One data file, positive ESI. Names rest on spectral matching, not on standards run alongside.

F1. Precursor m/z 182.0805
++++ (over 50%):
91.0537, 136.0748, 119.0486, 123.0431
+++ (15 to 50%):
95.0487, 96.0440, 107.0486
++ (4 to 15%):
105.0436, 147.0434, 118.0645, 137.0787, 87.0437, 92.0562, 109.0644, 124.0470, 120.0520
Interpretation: Level 2: Tyrosine | C9H11NO3 | [M+H]+ | OC(=O)C(N)Cc1ccc(O)cc1. (Carboxylic acids and derivatives). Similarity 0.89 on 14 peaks. It comes off at 0.4 min.
Peaks: 91.0537 C7H7+ benzyl/tropylium | 95.0487 C6H7O+ (C3H5NO2 lost) | 107.0486 C7H7O+ hydroxybenzyl | 109.0644 C7H9O+ (C2H3NO2 lost) | 118.0645 C8H8N+ (CH2O2 + H2O lost) | 119.0486 C8H7O+ (CH5NO2 lost) | 123.0431 C7H7O2+ (C2H5NO lost) | 136.0748 C8H10NO+ tyrosine immonium | 147.0434 C9H7O2+ (H2O + NH3 lost)

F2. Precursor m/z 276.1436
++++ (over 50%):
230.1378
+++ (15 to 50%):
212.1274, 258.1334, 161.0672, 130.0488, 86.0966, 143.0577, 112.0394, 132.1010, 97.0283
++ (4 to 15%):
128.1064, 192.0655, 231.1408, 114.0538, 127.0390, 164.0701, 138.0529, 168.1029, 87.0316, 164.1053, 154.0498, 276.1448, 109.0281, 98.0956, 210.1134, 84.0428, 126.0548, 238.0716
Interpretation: Ion formula C12H22NO6+; adduct and structure open. Class: Carboxylic acids and derivatives. It comes off at 0.4 min.
Peaks: 86.0966 C5H12N+ (C7H10O6 lost) | 97.0283 C5H5O2+ (C7H17NO4 lost) | 98.0956 C6H12N+ (C6H10O6 lost) | 109.0281 C6H5O2+ (C6H17NO4 lost) | 112.0394 C5H6NO2+ (C7H16O4 lost) | 114.0538 C5H8NO2+ (C7H14O4 lost) | 126.0548 C6H8NO2+ (C6H14O4 lost) | 127.0390 C6H7O3+ (C6H15NO3 lost) | 128.1064 C7H14NO+ (C5H8O5 lost) | 130.0488 C5H8NO3+ (C7H14O3 lost) | 132.1010 C6H14NO2+ (C6H8O4 lost) | 164.0701 C9H10NO2+ (C3H12O4 lost) | 192.0655 C10H10NO3+ (C2H12O3 lost) | 212.1274 C11H18NO3+ (CH2O2 + H2O lost) | 230.1378 C11H20NO4+ (CH2O2 lost) | 258.1334 C12H20NO5+ (H2O lost) | 276.1448 C12H22NO6+ precursor

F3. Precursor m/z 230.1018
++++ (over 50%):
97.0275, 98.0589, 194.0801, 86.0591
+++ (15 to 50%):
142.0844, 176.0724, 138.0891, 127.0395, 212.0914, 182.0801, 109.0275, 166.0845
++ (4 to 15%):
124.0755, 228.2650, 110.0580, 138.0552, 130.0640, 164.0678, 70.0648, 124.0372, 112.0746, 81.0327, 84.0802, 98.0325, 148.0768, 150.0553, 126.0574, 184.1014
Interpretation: Ion formula C10H16NO5+; adduct and structure open. It comes off at 0.4 min.
Peaks: 70.0648 C4H8N+ (C6H8O5 lost) | 81.0327 C5H5O+ (C5H11NO4 lost) | 84.0802 C5H10N+ (C5H6O5 lost) | 86.0591 C4H8NO+ (C6H8O4 lost) | 97.0275 C5H5O2+ (C5H11NO3 lost) | 98.0589 C5H8NO+ (C5H8O4 lost) | 109.0275 C6H5O2+ (C4H11NO3 lost) | 112.0746 C6H10NO+ (C4H6O4 lost) | 124.0755 C7H10NO+ (C3H6O4 lost) | 130.0640 C9H8N+ (CH8O5 lost) | 138.0552 C7H8NO2+ (C3H8O3 lost) | 150.0553 C8H8NO2+ (C2H8O3 lost) | 166.0845 C9H12NO2+ (CH2O2 + H2O lost) | 182.0801 C9H12NO3+ (CH4O2 lost) | 194.0801 C10H12NO3+ (2 H2O lost) | 212.0914 C10H14NO4+ (H2O lost)
Chance of each structure for C10H17NO6 [M+H-H2O]+: 21% 1-[(2,3,4,5-tetrahydroxyoxan-2-yl)methyl]pyrrolidin-2-one, O=C1CCCN1CC1(O)OCC(O)C(O)C1O | 79% other

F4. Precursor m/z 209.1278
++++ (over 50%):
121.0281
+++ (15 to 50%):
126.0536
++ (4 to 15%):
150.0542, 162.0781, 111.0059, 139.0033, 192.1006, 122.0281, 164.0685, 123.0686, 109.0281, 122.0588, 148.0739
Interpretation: Tentative composition C11H17N2O2+. It comes off at 0.5 min.
Peaks: 109.0281 C6H5O2+ (C5H12N2 lost) | 121.0281 C7H5O2+ (C4H12N2 lost) | 122.0588 C7H8NO+ (C4H9NO lost) | 126.0536 C6H8NO2+ (C5H9N lost) | 150.0542 C8H8NO2+ (C3H9N lost) | 162.0781 C9H10N2O+• | 192.1006 C11H14NO2+ (NH3 lost)

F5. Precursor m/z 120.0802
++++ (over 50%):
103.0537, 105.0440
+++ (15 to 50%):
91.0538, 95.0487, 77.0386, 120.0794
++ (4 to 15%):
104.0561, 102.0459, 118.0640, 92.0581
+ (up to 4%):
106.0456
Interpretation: Ion formula C8H10N+; adduct and structure open. It comes off at 0.5 min.
Peaks: 77.0386 C6H5+ (C2H5N lost) | 91.0538 C7H7+ (CH3N lost) | 103.0537 C8H7+ (NH3 lost) | 120.0794 C8H10N+ precursor

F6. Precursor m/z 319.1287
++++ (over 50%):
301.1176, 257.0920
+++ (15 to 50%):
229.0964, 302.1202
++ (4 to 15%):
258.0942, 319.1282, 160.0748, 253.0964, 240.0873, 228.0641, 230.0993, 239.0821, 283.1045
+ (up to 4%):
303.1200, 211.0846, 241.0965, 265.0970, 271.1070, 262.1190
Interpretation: Likely formula C16H18N2O5 ([M+H]+, ion C16H19N2O5+). It comes off at 0.7 min.
Peaks: 160.0748 C10H10NO+ (C6H9NO4 lost) | 228.0641 C13H10NO3+ (C3H9NO2 lost) | 229.0964 C13H13N2O2+ (C3H6O3 lost) | 253.0964 C15H13N2O2+ (CH6O3 lost) | 257.0920 C14H13N2O3+ (C2H6O2 lost) | 301.1176 C16H17N2O4+ (H2O lost) | 319.1282 C16H19N2O5+ precursor

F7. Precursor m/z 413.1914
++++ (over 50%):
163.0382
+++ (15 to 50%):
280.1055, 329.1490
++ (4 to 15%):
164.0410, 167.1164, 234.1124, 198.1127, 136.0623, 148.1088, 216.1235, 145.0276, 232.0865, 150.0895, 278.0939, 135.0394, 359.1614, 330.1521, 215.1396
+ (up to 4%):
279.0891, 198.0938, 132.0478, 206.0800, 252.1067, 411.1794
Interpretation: Likely formula C19H28N2O8 ([M+H]+, ion C19H29N2O8+). Class: Cinnamic acids and derivatives. It comes off at 0.8 min.
Peaks: 135.0394 C3H7N2O4+ | 145.0276 C9H5O2+ | 163.0382 C9H7O3+ | 167.1164 C9H15N2O+ | 198.1127 C10H16NO3+ | 234.1124 C13H16NO3+ (C6H13NO5 lost) | 280.1055 C13H16N2O5+• | 329.1490 C18H21N2O4+ (CH8O4 lost)
Chance of each structure for C19H28N2O8 [M+H]+: 18% O=C(C=Cc1ccc(O)c(O)c1)NCCCCNCC(=O)C(O)C(O)C(O)CO (in silico) | 82% other

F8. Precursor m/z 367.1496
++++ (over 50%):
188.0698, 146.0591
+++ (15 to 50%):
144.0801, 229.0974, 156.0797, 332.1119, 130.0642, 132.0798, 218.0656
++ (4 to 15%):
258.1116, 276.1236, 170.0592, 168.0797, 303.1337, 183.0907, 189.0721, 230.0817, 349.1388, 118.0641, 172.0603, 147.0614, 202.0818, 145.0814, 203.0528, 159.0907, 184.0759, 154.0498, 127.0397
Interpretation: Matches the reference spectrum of 1-beta-D-Glucopyranosyl-L-tryptophan. Formula C17H22N2O7, ion [M+H]+, structure NC(Cc1cn(C2OC(CO)C(O)C(O)C2O)c2ccccc12)C(=O)O. Regioisomers cannot be ruled out by MS2. Compound class: Nucleosides, nucleotides, and analogues / Nucleoside and nucleotide analogues. It comes off at 0.8 min.
Peaks: 118.0641 C8H8N+ | 130.0642 C9H8N+ indolylmethyl (quinolinium) | 132.0798 C9H10N+ | 144.0801 C10H10N+ | 146.0591 C9H8NO+ | 154.0498 C7H8NO3+ | 156.0797 C11H10N+ | 159.0907 C10H11N2+ tryptophan immonium | 168.0797 C12H10N+ (C5H13NO7 lost) | 170.0592 C11H8NO+ (C6H15NO6 lost) | 172.0603 C7H10NO4+ (C10H13NO3 lost) | 183.0907 C12H11N2+ (C5H12O7 lost) | 184.0759 C12H10NO+ (C5H13NO6 lost) | 188.0698 C11H10NO2+ (C6H13NO5 lost) | 218.0656 C8H12NO6+ (C9H11NO lost) | 229.0974 C13H13N2O2+ (C4H10O5 lost) | 258.1116 C15H16NO3+ (C2H7NO4 lost) | 303.1337 C16H19N2O4+ (CH2O2 + H2O lost) | 332.1119 C17H18NO6+ (H2O + NH3 lost)

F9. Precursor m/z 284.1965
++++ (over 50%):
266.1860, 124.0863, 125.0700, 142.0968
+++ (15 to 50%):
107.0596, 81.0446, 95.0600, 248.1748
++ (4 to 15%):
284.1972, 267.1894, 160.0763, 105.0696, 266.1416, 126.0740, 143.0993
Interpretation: Ion formula C14H26N3O3+; adduct and structure open. It comes off at 0.9 min.
Peaks: 81.0446 C4H5N2+ | 95.0600 C5H7N2+ (C9H19NO3 lost) | 105.0696 C8H9+ (C6H17N3O3 lost) | 107.0596 C6H7N2+ (C8H19NO3 lost) | 124.0863 C6H10N3+ (C8H16O3 lost) | 125.0700 C6H9N2O+ (C8H17NO2 lost) | 142.0968 C6H12N3O+ (C8H14O2 lost) | 248.1748 C14H22N3O+ (2 H2O lost) | 266.1860 C14H24N3O2+ (H2O lost) | 284.1972 C14H26N3O3+ precursor

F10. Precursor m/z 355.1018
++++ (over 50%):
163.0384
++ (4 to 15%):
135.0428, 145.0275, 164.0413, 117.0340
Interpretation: C16H18O9, seen as [M+H]+. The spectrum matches Chlorogenic Acid, O=C(C=Cc1ccc(O)c(O)c1)OC1CC(O)(C(=O)O)CC(O)C1O (MSI level 2). The spectrum does not separate it from Cryptochlorogenic acid (O=C(C=Cc1ccc(O)c(O)c1)OC1C(O)CC(O)(C(=O)O)CC1O). Compound class: Organooxygen compounds. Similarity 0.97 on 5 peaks. It comes off at 0.9 min.
Peaks: 117.0340 C8H5O+ | 135.0428 C8H7O2+ | 145.0275 C9H5O2+ | 163.0384 C9H7O3+ (C7H12O6 lost)

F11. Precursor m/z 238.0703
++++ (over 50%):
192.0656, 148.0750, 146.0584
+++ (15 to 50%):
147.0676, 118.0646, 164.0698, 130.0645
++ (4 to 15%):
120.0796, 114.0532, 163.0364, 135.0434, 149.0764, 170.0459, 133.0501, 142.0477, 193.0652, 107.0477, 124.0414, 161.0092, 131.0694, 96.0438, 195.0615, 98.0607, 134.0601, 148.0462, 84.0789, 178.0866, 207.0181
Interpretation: Likely formula C11H11NO5 ([M+H]+, ion C11H12NO5+). It comes off at 0.9 min.
Peaks: 96.0438 C5H6NO+ (C6H6O4 lost) | 107.0477 C7H7O+ (C4H5NO4 lost) | 118.0646 C8H8N+ (C3H4O5 lost) | 120.0796 C8H10N+ (C3H2O5 lost) | 130.0645 C9H8N+ (C2H4O5 lost) | 134.0601 C8H8NO+ (C3H4O4 lost) | 135.0434 C8H7O2+ (C3H5NO3 lost) | 146.0584 C9H8NO+ (C2H4O4 lost) | 147.0676 C9H9NO+• | 148.0750 C9H10NO+ (C2H2O4 lost) | 164.0698 C9H10NO2+ (C2H2O3 lost) | 192.0656 C10H10NO3+ (CH2O2 lost)
Chance of each structure for C11H11NO5 [M+H]+: 16% O=C(O)CC1=C(c2ccoc2)CNC1C(=O)O | 84% other

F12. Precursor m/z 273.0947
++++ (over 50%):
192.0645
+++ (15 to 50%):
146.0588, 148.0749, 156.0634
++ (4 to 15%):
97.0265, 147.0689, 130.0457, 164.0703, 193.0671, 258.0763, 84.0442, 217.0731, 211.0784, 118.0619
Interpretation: No confident match or formula. It comes off at 0.9 min.

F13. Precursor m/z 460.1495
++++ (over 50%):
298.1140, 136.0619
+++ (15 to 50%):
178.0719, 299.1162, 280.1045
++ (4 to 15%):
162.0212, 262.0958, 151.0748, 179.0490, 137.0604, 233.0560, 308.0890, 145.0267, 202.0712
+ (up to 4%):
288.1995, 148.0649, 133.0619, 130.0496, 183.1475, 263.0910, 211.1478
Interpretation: Likely formula C17H25N5O8S ([M+H]+, ion C17H26N5O8S+). It comes off at 1.0 min.
Peaks: 136.0619 C5H6N5+ | 151.0748 C9H11O2+ | 162.0212 C5H8NO3S+ | 178.0719 C7H8N5O+ | 179.0490 C13H7O+ | 233.0560 C11H9N2O4+ | 298.1140 C11H16N5O5+ (C6H10O3S lost) | 308.0890 C10H18N3O6S+ (C7H8N2O2 lost)
Chance of each structure for C17H25N5O8S [M+H]+: 20% CSCC1OC(n2cnc3c(NCC(=O)C(O)C(O)C(O)CO)ncnc32)C(O)C1O (in silico) | 80% other

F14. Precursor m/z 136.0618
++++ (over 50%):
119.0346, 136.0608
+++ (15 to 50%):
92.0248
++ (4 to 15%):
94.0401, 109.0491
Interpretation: Ion formula C5H6N5+; adduct and structure open. Class: Imidazopyrimidines. It comes off at 1.1 min.
Peaks: 92.0248 C4H2N3+ (CH4N2 lost) | 94.0401 C4H4N3+ (CH2N2 lost) | 119.0346 C5H3N4+ (NH3 lost) | 136.0608 C5H6N5+ precursor

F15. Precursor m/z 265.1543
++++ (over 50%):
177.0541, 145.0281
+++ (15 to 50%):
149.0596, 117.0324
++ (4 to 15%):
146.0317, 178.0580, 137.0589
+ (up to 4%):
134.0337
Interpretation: [M+H]+ of Feruloylputrescine (C14H20N2O3); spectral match. COc1cc(C=CC(=O)NCCCCN)ccc1O. Compound class: Phenylpropanoids and polyketides > Cinnamic acids and derivatives. It comes off at 1.1 min.
Peaks: 117.0324 C8H5O+ (C6H16N2O2 lost) | 145.0281 C9H5O2+ (C5H16N2O lost) | 149.0596 C9H9O2+ (C5H12N2O lost) | 177.0541 C10H9O3+ feruloyl acylium

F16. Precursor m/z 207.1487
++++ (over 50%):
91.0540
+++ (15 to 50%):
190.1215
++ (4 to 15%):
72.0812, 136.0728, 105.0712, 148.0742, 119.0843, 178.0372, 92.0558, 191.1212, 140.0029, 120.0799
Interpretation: Likely formula C12H18N2O ([M+H]+, ion C12H19N2O+). Class: Benzene and substituted derivatives. It comes off at 1.2 min.
Peaks: 72.0812 C4H10N+ (C8H9NO lost) | 91.0540 C7H7+ (C5H12N2O lost) | 119.0843 C9H11+ (C3H8N2O lost) | 120.0799 C8H10N+ (C4H9NO lost) | 148.0742 C9H10NO+ (C3H9N lost) | 190.1215 C12H16NO+ (NH3 lost)
Chance of each structure for C12H18N2O [M+H]+: 21% N-(4-aminobutyl)-2-phenylacetamide, NCCCCNC(=O)Cc1ccccc1 (in silico) | 79% other

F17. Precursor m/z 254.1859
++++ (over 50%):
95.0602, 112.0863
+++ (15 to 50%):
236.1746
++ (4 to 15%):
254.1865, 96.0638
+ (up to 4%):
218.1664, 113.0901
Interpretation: Likely formula C13H23N3O2 ([M+H]+, ion C13H24N3O2+). Class: Fatty Acyls. It comes off at 1.3 min.
Peaks: 95.0602 C5H7N2+ (C8H17NO2 lost) | 112.0863 C5H10N3+ (C8H14O2 lost) | 236.1746 C13H22N3O+ (H2O lost) | 254.1865 C13H24N3O2+ precursor
Chance of each structure for C13H23N3O2 [M+H]+: 13% CCCCCC(O)CC(=O)NCCc1cnc[nH]1 (in silico) | 87% other

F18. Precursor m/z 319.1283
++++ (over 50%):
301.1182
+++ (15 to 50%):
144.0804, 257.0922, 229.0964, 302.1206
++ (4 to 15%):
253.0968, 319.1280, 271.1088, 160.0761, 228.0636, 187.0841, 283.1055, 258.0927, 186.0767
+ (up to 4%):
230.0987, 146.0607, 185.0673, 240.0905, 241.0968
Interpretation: Likely formula C16H18N2O5 ([M+H]+, ion C16H19N2O5+). It comes off at 1.3 min.
Peaks: 144.0804 C10H10N+ (C6H9NO5 lost) | 228.0636 C13H10NO3+ (C3H9NO2 lost) | 229.0964 C13H13N2O2+ (C3H6O3 lost) | 253.0968 C15H13N2O2+ (CH6O3 lost) | 257.0922 C14H13N2O3+ (C2H6O2 lost) | 283.1055 C16H15N2O3+ (2 H2O lost) | 301.1182 C16H17N2O4+ (H2O lost) | 319.1280 C16H19N2O5+ precursor

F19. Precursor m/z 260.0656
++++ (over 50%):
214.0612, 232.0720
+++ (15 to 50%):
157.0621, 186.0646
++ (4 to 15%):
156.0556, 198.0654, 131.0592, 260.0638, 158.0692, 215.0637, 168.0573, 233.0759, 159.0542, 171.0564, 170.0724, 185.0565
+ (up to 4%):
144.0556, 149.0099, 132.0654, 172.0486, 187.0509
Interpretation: Likely formula C12H9N3O4 ([M+H]+, ion C12H10N3O4+). It comes off at 1.4 min.
Peaks: 131.0592 C8H7N2+ (C4H3NO4 lost) | 156.0556 C9H6N3+ (C3H4O4 lost) | 157.0621 C9H7N3+• | 159.0542 C9H7N2O+ (C3H3NO3 lost) | 186.0646 C10H8N3O+ (C2H2O3 lost) | 198.0654 C11H8N3O+ (CH2O3 lost) | 214.0612 C11H8N3O2+ (CH2O2 lost) | 232.0720 C11H10N3O3+ (CO lost) | 260.0638 C12H10N3O4+ precursor

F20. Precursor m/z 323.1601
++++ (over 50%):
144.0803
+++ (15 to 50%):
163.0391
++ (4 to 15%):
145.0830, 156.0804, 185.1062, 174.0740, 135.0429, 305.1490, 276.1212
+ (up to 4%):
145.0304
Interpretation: Likely formula C16H22N2O5 ([M+H]+, ion C16H23N2O5+). It comes off at 1.4 min.
Peaks: 135.0429 C8H7O2+ (C8H16N2O3 lost) | 144.0803 C10H10N+ (C6H13NO5 lost) | 156.0804 C11H10N+ (C5H13NO5 lost) | 163.0391 C9H7O3+ (C7H16N2O2 lost) | 185.1062 C12H13N2+ (C4H10O5 lost) | 276.1212 C15H18NO4+ (CH5NO lost) | 305.1490 C16H21N2O4+ (H2O lost)
Chance of each structure for C16H22N2O5 [M+H]+: 9% OCC1OC(O)C(NCCc2c[nH]c3ccccc23)C(O)C1O (in silico) | 3% O=CC(NCCc1c[nH]c2ccccc12)C(O)C(O)C(O)CO (in silico) | 3% OCC1OC(NCCc2c[nH]c3ccccc23)C(O)C(O)C1O (in silico) | 85% other

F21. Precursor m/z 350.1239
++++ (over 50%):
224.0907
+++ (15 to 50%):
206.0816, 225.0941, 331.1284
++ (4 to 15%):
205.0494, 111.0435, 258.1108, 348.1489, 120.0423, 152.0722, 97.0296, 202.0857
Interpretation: No annotation. It comes off at 1.4 min.

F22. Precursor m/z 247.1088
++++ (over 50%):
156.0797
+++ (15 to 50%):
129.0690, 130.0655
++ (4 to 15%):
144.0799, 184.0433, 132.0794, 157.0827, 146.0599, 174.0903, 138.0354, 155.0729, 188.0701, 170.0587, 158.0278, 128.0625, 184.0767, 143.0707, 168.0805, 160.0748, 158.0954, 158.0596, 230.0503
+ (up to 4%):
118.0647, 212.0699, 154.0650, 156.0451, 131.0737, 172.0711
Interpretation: Likely formula C13H14N2O3 ([M+H]+, ion C13H15N2O3+). It comes off at 1.5 min.
Peaks: 129.0690 C10H9+ (C3H6N2O3 lost) | 130.0655 C9H8N+ (C4H7NO3 lost) | 132.0794 C9H10N+ (C4H5NO3 lost) | 144.0799 C10H10N+ (C3H5NO3 lost) | 146.0599 C9H8NO+ (C4H7NO2 lost) | 156.0797 C11H10N+ (C2H5NO3 lost) | 158.0596 C10H8NO+ (C3H7NO2 lost) | 158.0954 C11H12N+ (C2H3NO3 lost) | 160.0748 C10H10NO+ (C3H5NO2 lost) | 168.0805 C12H10N+ (CH5NO3 lost) | 170.0587 C11H8NO+ (C2H7NO2 lost) | 174.0903 C11H12NO+ (C2H3NO2 lost) | 188.0701 C11H10NO2+ (C2H5NO lost)
Chance of each structure for C13H14N2O3 [M+H]+: 38% O=C(O)C1Cc2c([nH]c3ccccc23)C(CO)N1 | 4% 3-(2-acetyl-1H-indol-3-yl)-2-aminopropanoic acid, CC(=O)c1[nH]c2ccccc2c1CC(N)C(=O)O | 3% 3-(3-acetylindol-3-yl)-2-aminopropanoic acid, CC(=O)C1(CC(N)C(=O)O)C=Nc2ccccc21 | 55% other

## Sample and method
Source given for the study: food metagenome
MS platform: maXis
Method: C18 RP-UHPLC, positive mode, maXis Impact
Extract: ethanol
Dataset: GFOP - Food - Plate8 normalLQ
MassIVE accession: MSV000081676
